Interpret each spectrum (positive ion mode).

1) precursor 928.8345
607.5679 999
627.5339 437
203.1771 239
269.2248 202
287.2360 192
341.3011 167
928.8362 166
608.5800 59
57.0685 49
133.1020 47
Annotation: triacylglycerol; TG 56:4; C59H106O6; [M+NH4]+. It comes off at 675 s.
Peaks:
  133.1020: C10H13+
  269.2248: C20H29+
  287.2360: C20H31O+
  607.5679: C39H75O4+
  608.5800: C42H74NO+
  627.5339: C41H71O4+
  928.8362: C59H110NO6+ precursor

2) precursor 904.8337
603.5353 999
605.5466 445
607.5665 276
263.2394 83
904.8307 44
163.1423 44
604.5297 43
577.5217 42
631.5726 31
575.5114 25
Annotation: Level 3: TG 54:2 | C57H106O6 | [M+NH4]+. It comes off at 680 s.
Peaks:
  577.5217: C37H69O4+
  603.5353: C39H71O4+
  604.5297: C38H70NO4+
  607.5665: C39H75O4+
  904.8307: C57H110NO6+ precursor

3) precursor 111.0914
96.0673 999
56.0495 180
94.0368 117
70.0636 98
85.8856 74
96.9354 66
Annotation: Ion formula C6H11N2+; adduct and structure open. Likely class: Azoles. It comes off at 705 s.
Peaks:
  56.0495: C3H6N+ (loss of C3H5N)

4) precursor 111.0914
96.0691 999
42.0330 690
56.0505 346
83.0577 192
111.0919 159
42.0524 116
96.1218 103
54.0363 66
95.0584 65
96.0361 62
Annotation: Ion formula C6H11N2+; adduct and structure open. Likely class: Azoles. It comes off at 736 s.
Peaks:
  42.0330: C2H4N+ (loss of C4H7N)
  56.0505: C3H6N+ (loss of C3H5N)
  111.0919: C6H11N2+ precursor

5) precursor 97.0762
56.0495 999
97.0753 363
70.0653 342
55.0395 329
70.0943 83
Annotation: Ion formula C5H9N2+; adduct and structure open. It comes off at 748 s.
Peaks:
  56.0495: C3H6N+ (loss of C2H3N)
  70.0653: C4H8N+ (loss of HCN)
  97.0753: C5H9N2+ precursor

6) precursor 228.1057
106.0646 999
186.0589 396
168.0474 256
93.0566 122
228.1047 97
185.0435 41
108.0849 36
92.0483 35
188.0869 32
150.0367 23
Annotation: C11H18NO2S+; most likely C11H17NO2S as [M+H]+. No structure assigned. It comes off at 756 s.
Possible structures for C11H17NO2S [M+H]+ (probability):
  N-(2-propan-2-ylsulfonylethyl)aniline, CC(C)S(=O)(=O)CCNc1ccccc1 (0.12)
  other (0.88)
Peaks:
  93.0566: C6H7N+•
  106.0646: C7H8N+
  168.0474: C8H10NOS+ (loss of C3H8O)
  186.0589: C8H12NO2S+ (loss of C3H6)
  228.1047: C11H18NO2S+ precursor

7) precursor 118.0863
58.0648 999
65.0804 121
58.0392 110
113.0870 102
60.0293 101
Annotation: Ion formula C5H12NO2+; adduct and structure open. It comes off at 816 s.
Peaks:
  58.0648: C3H8N+ (loss of C2H4O2)

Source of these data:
Organism or sample type: Canis lupus familiaris
Sample metadata: material: duodenum contents (pooled); method: LC-QTOF CSH column, positive mode, MS/MS
Dataset: Metabolomics Workbench ST000328 - GNPS - Primary metabolites at different points along dog gastrointestinal tract (CSH chromatography)
Accession: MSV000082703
